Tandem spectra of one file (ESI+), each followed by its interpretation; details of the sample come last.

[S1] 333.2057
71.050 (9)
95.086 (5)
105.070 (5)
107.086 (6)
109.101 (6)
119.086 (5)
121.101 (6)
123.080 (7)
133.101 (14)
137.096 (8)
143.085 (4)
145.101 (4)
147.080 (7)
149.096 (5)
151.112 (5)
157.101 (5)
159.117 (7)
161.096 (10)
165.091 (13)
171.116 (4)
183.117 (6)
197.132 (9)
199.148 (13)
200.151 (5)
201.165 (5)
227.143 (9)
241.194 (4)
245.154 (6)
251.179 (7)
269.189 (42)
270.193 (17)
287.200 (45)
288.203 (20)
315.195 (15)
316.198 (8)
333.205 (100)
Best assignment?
Likely formula C20H28O4 ([M+H]+, ion C20H29O4+). Estimated probability 0.93. tR 4.3 min.
Fragment ions: 71.050 = C4H7O+; 95.086 = C7H11+; 105.070 = C8H9+; 107.086 = C8H11+; 109.101 = C8H13+; 119.086 = C9H11+; 121.101 = C9H13+; 123.080 = C8H11O+; 133.101 = C10H13+; 137.096 = C9H13O+; 143.085 = C11H11+; 145.101 = C11H13+; 147.080 = C10H11O+; 149.096 = C10H13O+; 151.112 = C10H15O+; 157.101 = C12H13+; 159.117 = C12H15+; 161.096 = C11H13O+; 165.091 = C10H13O2+; 171.116 = C13H15+; 183.117 = C14H15+; 197.132 = C15H17+; 199.148 = C15H19+; 201.165 = C15H21+; 227.143 = C16H19O+; 245.154 = C16H21O2+; 251.179 = C19H23+; 269.189 = C19H25O+; 287.200 = C19H27O2+; 333.205 = C20H29O4+ precursor

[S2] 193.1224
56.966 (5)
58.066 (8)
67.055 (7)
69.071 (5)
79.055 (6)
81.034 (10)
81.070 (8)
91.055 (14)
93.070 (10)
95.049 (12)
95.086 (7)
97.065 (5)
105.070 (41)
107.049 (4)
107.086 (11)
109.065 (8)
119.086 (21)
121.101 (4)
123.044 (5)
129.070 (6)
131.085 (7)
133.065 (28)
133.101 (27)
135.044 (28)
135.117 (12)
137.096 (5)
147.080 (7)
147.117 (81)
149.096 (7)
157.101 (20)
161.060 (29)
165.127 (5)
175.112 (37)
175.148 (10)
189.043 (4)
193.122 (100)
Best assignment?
The ion is C12H17O2+. Estimated probability 1.00. tR 4.2 min.
Fragment ions: 67.055 = C5H7+; 69.071 = C5H9+; 79.055 = C6H7+; 81.034 = C5H5O+; 81.070 = C6H9+; 91.055 = C7H7+; 93.070 = C7H9+; 95.049 = C6H7O+; 95.086 = C7H11+; 97.065 = C6H9O+; 105.070 = C8H9+; 107.049 = C7H7O+; 107.086 = C8H11+; 109.065 = C7H9O+; 119.086 = C9H11+; 121.101 = C9H13+; 123.044 = C7H7O2+; 129.070 = C10H9+; 131.085 = C10H11+; 133.065 = C9H9O+; 133.101 = C10H13+; 135.044 = C8H7O2+; 135.117 = C10H15+; 137.096 = C9H13O+; 147.080 = C10H11O+; 147.117 = C11H15+; 149.096 = C10H13O+; 157.101 = C12H13+; 165.127 = C11H17O+; 175.112 = C12H15O+; 193.122 = C12H17O2+ precursor

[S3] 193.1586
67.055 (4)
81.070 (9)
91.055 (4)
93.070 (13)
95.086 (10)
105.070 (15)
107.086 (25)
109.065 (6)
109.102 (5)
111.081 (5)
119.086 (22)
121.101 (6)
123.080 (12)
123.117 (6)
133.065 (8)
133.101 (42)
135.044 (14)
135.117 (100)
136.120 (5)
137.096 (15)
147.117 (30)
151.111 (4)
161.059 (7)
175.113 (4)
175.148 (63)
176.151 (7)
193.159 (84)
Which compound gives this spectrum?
Likely formula C13H20O ([M+H]+, ion C13H21O+). Estimated probability 0.79. tR 4.1 min.
Fragment ions: 67.055 = C5H7+; 81.070 = C6H9+; 91.055 = C7H7+; 93.070 = C7H9+; 95.086 = C7H11+; 105.070 = C8H9+; 107.086 = C8H11+; 109.065 = C7H9O+; 109.102 = C8H13+; 111.081 = C7H11O+; 119.086 = C9H11+; 121.101 = C9H13+; 123.080 = C8H11O+; 123.117 = C9H15+; 133.101 = C10H13+; 135.117 = C10H15+; 137.096 = C9H13O+; 147.117 = C11H15+; 151.111 = C10H15O+; 175.148 = C13H19+; 193.159 = C13H21O+ precursor
Structure candidates for C13H20O [M+H]+, most likely first: Ionone, CC(=O)C=CC1C(C)=CCCC1(C)C, p=10%; 1-(3-methyl-6-prop-1-en-2-ylcyclohex-2-en-1-yl)propan-2-one, C=C(C)C1CCC(C)=CC1CC(C)=O, p=5%; pseudoionone, CC(=O)C=CC=C(C)CCC=C(C)C, p=4%; something else, p=81%

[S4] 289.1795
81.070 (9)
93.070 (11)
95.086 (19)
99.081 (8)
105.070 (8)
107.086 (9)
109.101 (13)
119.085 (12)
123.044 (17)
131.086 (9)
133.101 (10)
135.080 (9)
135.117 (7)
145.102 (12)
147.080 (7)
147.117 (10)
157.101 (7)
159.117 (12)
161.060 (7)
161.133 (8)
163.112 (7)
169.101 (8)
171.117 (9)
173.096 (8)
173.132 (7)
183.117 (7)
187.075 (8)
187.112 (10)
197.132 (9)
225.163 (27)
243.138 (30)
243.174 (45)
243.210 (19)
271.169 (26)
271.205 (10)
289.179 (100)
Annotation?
The ion is C18H25O3+. Estimated probability 0.99. tR 4.0 min.
Fragment ions: 81.070 = C6H9+; 93.070 = C7H9+; 95.086 = C7H11+; 99.081 = C6H11O+; 105.070 = C8H9+; 107.086 = C8H11+; 109.101 = C8H13+; 119.085 = C9H11+; 123.044 = C7H7O2+; 131.086 = C10H11+; 133.101 = C10H13+; 135.080 = C9H11O+; 135.117 = C10H15+; 145.102 = C11H13+; 147.080 = C10H11O+; 147.117 = C11H15+; 157.101 = C12H13+; 159.117 = C12H15+; 161.060 = C10H9O2+; 161.133 = C12H17+; 163.112 = C11H15O+; 169.101 = C13H13+; 171.117 = C13H15+; 173.096 = C12H13O+; 173.132 = C13H17+; 183.117 = C14H15+; 187.075 = C12H11O2+; 187.112 = C13H15O+; 197.132 = C15H17+; 225.163 = C17H21+; 243.138 = C16H19O2+; 243.174 = C17H23O+; 271.169 = C18H23O2+; 289.179 = C18H25O3+ precursor

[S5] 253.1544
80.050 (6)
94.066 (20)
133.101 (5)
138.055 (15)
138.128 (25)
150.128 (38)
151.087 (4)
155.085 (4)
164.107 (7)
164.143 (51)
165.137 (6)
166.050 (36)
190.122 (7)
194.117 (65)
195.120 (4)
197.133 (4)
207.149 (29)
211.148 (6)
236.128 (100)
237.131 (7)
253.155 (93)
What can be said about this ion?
The ion is C13H21N2O3+. Estimated probability 0.91. tR 4.2 min.
Fragment ions: 80.050 = C5H6N+; 94.066 = C6H8N+; 133.101 = C10H13+; 138.055 = C7H8NO2+; 138.128 = C9H16N+; 150.128 = C10H16N+; 151.087 = C8H11N2O+; 155.085 = C12H11+; 164.107 = C10H14NO+; 164.143 = C11H18N+; 166.050 = C8H8NO3+; 190.122 = C12H16NO+; 194.117 = C11H16NO2+; 207.149 = C12H19N2O+; 236.128 = C13H18NO3+; 253.155 = C13H21N2O3+ precursor

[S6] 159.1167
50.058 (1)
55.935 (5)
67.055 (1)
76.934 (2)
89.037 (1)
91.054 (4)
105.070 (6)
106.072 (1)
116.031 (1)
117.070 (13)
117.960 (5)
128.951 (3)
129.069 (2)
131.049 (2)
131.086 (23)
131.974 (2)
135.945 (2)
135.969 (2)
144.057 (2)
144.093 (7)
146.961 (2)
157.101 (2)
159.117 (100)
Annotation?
The ion is C12H15+. Estimated probability 1.00. tR 4.3 min.
Fragment ions: 67.055 = C5H7+; 91.054 = C7H7+; 105.070 = C8H9+; 117.070 = C9H9+; 129.069 = C10H9+; 131.086 = C10H11+; 144.093 = C11H12+•; 159.117 = C12H15+ precursor
Structure candidates for C12H16O [M+H-H2O]+, most likely first: 4,6-dimethyl-1,2,3,4-tetrahydronaphthalen-1-ol, Cc1ccc2c(c1)C(C)CCC2O, p=9%; 1,6-dimethyl-3,4-dihydro-2H-naphthalen-1-ol, Cc1ccc2c(c1)CCCC2(C)O, p=9%; 4,5-dimethyl-1,2,3,4-tetrahydronaphthalen-1-ol, Cc1cccc2c1C(C)CCC2O, p=5%; 2,2,5-trimethyl-1,3-dihydroinden-1-ol, Cc1ccc2c(c1)CC(C)(C)C2O, p=3%; something else, p=74%

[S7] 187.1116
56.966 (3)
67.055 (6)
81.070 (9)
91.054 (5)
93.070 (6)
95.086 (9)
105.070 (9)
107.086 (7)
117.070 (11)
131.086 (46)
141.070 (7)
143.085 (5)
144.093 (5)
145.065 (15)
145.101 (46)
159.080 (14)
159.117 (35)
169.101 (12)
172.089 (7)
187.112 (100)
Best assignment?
The ion is C13H15O+. Estimated probability 0.99. tR 4.3 min.
Fragment ions: 67.055 = C5H7+; 81.070 = C6H9+; 91.054 = C7H7+; 93.070 = C7H9+; 95.086 = C7H11+; 105.070 = C8H9+; 107.086 = C8H11+; 117.070 = C9H9+; 131.086 = C10H11+; 141.070 = C11H9+; 143.085 = C11H11+; 144.093 = C11H12+•; 145.065 = C10H9O+; 145.101 = C11H13+; 159.080 = C11H11O+; 159.117 = C12H15+; 169.101 = C13H13+; 172.089 = C12H12O+•; 187.112 = C13H15O+ precursor

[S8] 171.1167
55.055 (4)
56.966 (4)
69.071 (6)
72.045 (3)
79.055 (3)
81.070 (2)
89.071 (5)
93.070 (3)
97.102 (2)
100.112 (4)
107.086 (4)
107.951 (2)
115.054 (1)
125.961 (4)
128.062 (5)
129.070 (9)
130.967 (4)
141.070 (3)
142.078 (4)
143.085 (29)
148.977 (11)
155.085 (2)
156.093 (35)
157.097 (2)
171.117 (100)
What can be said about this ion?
The ion is C13H15+. Estimated probability 0.95. tR 4.0 min.
Fragment ions: 55.055 = C4H7+; 69.071 = C5H9+; 79.055 = C6H7+; 81.070 = C6H9+; 93.070 = C7H9+; 107.086 = C8H11+; 115.054 = C9H7+; 128.062 = C10H8+•; 129.070 = C10H9+; 141.070 = C11H9+; 142.078 = C11H10+•; 143.085 = C11H11+; 156.093 = C12H12+•; 171.117 = C13H15+ precursor

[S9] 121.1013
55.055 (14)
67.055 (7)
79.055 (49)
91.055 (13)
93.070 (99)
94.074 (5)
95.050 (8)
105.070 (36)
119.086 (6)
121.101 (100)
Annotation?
The ion is C9H13+. Estimated probability 1.00. tR 4.1 min.
Fragment ions: 55.055 = C4H7+; 67.055 = C5H7+; 79.055 = C6H7+; 91.055 = C7H7+; 93.070 = C7H9+; 105.070 = C8H9+; 121.101 = C9H13+ precursor

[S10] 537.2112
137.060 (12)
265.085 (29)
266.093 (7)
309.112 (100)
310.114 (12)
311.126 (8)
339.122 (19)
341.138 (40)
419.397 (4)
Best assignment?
Unassigned. tR 4.0 min.

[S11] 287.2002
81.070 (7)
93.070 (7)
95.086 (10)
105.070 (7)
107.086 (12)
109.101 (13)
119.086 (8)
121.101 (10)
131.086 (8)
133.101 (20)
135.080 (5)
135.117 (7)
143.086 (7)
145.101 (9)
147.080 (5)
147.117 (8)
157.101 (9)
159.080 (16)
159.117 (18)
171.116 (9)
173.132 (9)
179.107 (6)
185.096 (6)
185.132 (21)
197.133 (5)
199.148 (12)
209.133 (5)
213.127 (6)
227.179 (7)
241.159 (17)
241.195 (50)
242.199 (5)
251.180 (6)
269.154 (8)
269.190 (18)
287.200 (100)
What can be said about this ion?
The ion is C19H27O2+. Estimated probability 1.00. tR 4.1 min.
Fragment ions: 81.070 = C6H9+; 93.070 = C7H9+; 95.086 = C7H11+; 105.070 = C8H9+; 107.086 = C8H11+; 109.101 = C8H13+; 119.086 = C9H11+; 121.101 = C9H13+; 131.086 = C10H11+; 133.101 = C10H13+; 135.080 = C9H11O+; 135.117 = C10H15+; 143.086 = C11H11+; 145.101 = C11H13+; 147.080 = C10H11O+; 147.117 = C11H15+; 157.101 = C12H13+; 159.080 = C11H11O+; 159.117 = C12H15+; 171.116 = C13H15+; 179.107 = C11H15O2+; 185.096 = C13H13O+; 185.132 = C14H17+; 197.133 = C15H17+; 199.148 = C15H19+; 209.133 = C16H17+; 213.127 = C15H17O+; 227.179 = C17H23+; 241.159 = C17H21O+; 241.195 = C18H25+; 251.180 = C19H23+; 269.190 = C19H25O+; 287.200 = C19H27O2+ precursor

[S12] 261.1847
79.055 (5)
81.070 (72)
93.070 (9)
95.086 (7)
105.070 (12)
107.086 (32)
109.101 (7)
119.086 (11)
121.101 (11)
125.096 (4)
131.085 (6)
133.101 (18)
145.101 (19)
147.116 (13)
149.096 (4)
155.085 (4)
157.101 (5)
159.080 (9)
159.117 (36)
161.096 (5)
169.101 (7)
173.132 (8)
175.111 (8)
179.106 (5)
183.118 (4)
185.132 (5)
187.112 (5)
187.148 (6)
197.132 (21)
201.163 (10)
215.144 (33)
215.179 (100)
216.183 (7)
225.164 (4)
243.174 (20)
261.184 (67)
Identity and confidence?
The ion is C17H25O2+. Estimated probability 1.00. tR 4.3 min.
Fragment ions: 79.055 = C6H7+; 81.070 = C6H9+; 93.070 = C7H9+; 95.086 = C7H11+; 105.070 = C8H9+; 107.086 = C8H11+; 109.101 = C8H13+; 119.086 = C9H11+; 121.101 = C9H13+; 125.096 = C8H13O+; 131.085 = C10H11+; 133.101 = C10H13+; 145.101 = C11H13+; 147.116 = C11H15+; 149.096 = C10H13O+; 157.101 = C12H13+; 159.080 = C11H11O+; 159.117 = C12H15+; 161.096 = C11H13O+; 173.132 = C13H17+; 175.111 = C12H15O+; 179.106 = C11H15O2+; 183.118 = C14H15+; 185.132 = C14H17+; 187.112 = C13H15O+; 187.148 = C14H19+; 197.132 = C15H17+; 215.144 = C15H19O+; 215.179 = C16H23+; 225.164 = C17H21+; 261.184 = C17H25O2+ precursor

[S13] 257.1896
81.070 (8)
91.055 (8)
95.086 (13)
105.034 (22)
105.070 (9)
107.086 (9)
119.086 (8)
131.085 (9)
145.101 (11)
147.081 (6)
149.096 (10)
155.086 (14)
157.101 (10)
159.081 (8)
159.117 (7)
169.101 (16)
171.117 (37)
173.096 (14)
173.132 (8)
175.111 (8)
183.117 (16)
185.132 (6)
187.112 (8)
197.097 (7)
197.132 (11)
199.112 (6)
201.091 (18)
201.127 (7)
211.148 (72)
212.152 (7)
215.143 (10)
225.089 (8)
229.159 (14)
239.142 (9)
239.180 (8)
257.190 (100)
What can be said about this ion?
The ion is C18H25O+. Estimated probability 0.99. tR 4.0 min.
Fragment ions: 81.070 = C6H9+; 91.055 = C7H7+; 95.086 = C7H11+; 105.034 = C7H5O+; 105.070 = C8H9+; 107.086 = C8H11+; 119.086 = C9H11+; 131.085 = C10H11+; 145.101 = C11H13+; 147.081 = C10H11O+; 149.096 = C10H13O+; 155.086 = C12H11+; 157.101 = C12H13+; 159.081 = C11H11O+; 159.117 = C12H15+; 169.101 = C13H13+; 171.117 = C13H15+; 173.096 = C12H13O+; 173.132 = C13H17+; 175.111 = C12H15O+; 183.117 = C14H15+; 185.132 = C14H17+; 187.112 = C13H15O+; 197.132 = C15H17+; 199.112 = C14H15O+; 211.148 = C16H19+; 215.143 = C15H19O+; 229.159 = C16H21O+; 239.180 = C18H23+; 257.190 = C18H25O+ precursor

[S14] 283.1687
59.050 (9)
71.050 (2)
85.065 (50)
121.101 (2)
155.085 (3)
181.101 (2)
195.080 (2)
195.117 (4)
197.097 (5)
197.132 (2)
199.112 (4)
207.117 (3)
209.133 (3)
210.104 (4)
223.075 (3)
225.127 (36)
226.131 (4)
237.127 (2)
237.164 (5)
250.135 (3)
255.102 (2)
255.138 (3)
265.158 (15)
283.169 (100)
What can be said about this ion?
The ion is C19H23O2+. Estimated probability 1.00. tR 4.0 min.
Fragment ions: 59.050 = C3H7O+; 71.050 = C4H7O+; 85.065 = C5H9O+; 121.101 = C9H13+; 155.085 = C12H11+; 181.101 = C14H13+; 195.080 = C14H11O+; 195.117 = C15H15+; 197.097 = C14H13O+; 197.132 = C15H17+; 199.112 = C14H15O+; 207.117 = C16H15+; 209.133 = C16H17+; 225.127 = C16H17O+; 237.127 = C17H17O+; 237.164 = C18H21+; 255.138 = C17H19O2+; 265.158 = C19H21O+; 283.169 = C19H23O2+ precursor

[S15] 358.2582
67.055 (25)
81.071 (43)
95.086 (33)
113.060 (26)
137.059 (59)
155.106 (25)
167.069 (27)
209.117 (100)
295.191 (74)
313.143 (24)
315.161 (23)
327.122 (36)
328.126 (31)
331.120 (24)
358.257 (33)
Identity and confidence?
No annotation. tR 4.1 min.

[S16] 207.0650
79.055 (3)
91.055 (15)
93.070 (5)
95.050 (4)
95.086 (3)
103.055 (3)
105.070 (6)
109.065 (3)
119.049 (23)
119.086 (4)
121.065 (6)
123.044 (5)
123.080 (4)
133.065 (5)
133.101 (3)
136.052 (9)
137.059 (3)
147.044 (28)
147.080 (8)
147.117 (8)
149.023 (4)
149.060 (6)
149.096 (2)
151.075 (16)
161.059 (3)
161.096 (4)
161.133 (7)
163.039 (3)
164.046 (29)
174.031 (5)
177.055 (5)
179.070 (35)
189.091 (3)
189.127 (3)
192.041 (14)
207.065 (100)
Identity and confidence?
Likely formula C11H10O4 ([M+H]+, ion C11H11O4+). Estimated probability 0.93. tR 4.3 min.
Fragment ions: 79.055 = C6H7+; 91.055 = C7H7+; 93.070 = C7H9+; 95.050 = C6H7O+; 103.055 = C8H7+; 105.070 = C8H9+; 109.065 = C7H9O+; 119.049 = C8H7O+; 119.086 = C9H11+; 121.065 = C8H9O+; 123.044 = C7H7O2+; 123.080 = C8H11O+; 133.065 = C9H9O+; 136.052 = C8H8O2+•; 137.059 = C8H9O2+; 147.044 = C9H7O2+; 149.023 = C8H5O3+; 149.060 = C9H9O2+; 151.075 = C9H11O2+; 161.059 = C10H9O2+; 163.039 = C9H7O3+; 164.046 = C9H8O3+•; 174.031 = C10H6O3+•; 177.055 = C10H9O3+; 179.070 = C10H11O3+; 192.041 = C10H8O4+•; 207.065 = C11H11O4+ precursor

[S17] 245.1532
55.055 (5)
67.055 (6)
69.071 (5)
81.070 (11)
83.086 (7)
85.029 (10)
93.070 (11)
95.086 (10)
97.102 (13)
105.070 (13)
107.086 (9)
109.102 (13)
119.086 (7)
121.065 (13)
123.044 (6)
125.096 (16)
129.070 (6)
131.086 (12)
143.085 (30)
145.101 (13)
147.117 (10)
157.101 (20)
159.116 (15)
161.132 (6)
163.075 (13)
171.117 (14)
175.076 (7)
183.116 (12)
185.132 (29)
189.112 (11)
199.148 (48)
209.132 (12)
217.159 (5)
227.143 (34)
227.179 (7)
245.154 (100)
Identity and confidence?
The ion is C16H21O2+. Estimated probability 1.00. tR 4.2 min.
Fragment ions: 55.055 = C4H7+; 67.055 = C5H7+; 69.071 = C5H9+; 81.070 = C6H9+; 83.086 = C6H11+; 85.029 = C4H5O2+; 93.070 = C7H9+; 95.086 = C7H11+; 97.102 = C7H13+; 105.070 = C8H9+; 107.086 = C8H11+; 109.102 = C8H13+; 119.086 = C9H11+; 121.065 = C8H9O+; 123.044 = C7H7O2+; 125.096 = C8H13O+; 129.070 = C10H9+; 131.086 = C10H11+; 143.085 = C11H11+; 145.101 = C11H13+; 147.117 = C11H15+; 157.101 = C12H13+; 159.116 = C12H15+; 161.132 = C12H17+; 163.075 = C10H11O2+; 171.117 = C13H15+; 175.076 = C11H11O2+; 183.116 = C14H15+; 185.132 = C14H17+; 199.148 = C15H19+; 209.132 = C16H17+; 217.159 = C15H21O+; 227.143 = C16H19O+; 245.154 = C16H21O2+ precursor

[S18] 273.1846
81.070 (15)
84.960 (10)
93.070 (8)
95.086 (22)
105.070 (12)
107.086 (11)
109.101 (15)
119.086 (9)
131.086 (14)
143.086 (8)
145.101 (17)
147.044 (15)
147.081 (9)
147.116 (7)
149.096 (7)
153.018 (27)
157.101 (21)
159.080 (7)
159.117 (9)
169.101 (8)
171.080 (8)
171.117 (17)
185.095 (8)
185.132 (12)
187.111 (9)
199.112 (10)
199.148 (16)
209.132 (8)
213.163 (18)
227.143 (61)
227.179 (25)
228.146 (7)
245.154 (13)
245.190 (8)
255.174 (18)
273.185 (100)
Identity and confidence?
The ion is C18H25O2+. Estimated probability 1.00. tR 4.2 min.
Fragment ions: 81.070 = C6H9+; 93.070 = C7H9+; 95.086 = C7H11+; 105.070 = C8H9+; 107.086 = C8H11+; 109.101 = C8H13+; 119.086 = C9H11+; 131.086 = C10H11+; 143.086 = C11H11+; 145.101 = C11H13+; 147.044 = C9H7O2+; 147.081 = C10H11O+; 147.116 = C11H15+; 149.096 = C10H13O+; 157.101 = C12H13+; 159.080 = C11H11O+; 159.117 = C12H15+; 169.101 = C13H13+; 171.080 = C12H11O+; 171.117 = C13H15+; 185.132 = C14H17+; 187.111 = C13H15O+; 199.112 = C14H15O+; 199.148 = C15H19+; 209.132 = C16H17+; 213.163 = C16H21+; 227.143 = C16H19O+; 245.154 = C16H21O2+; 245.190 = C17H25O+; 255.174 = C18H23O+; 273.185 = C18H25O2+ precursor

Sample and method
Instrument: Q Exactive
Sample: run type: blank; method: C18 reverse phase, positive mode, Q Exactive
Title: ONR Primary - Stool and Plasma
Accession: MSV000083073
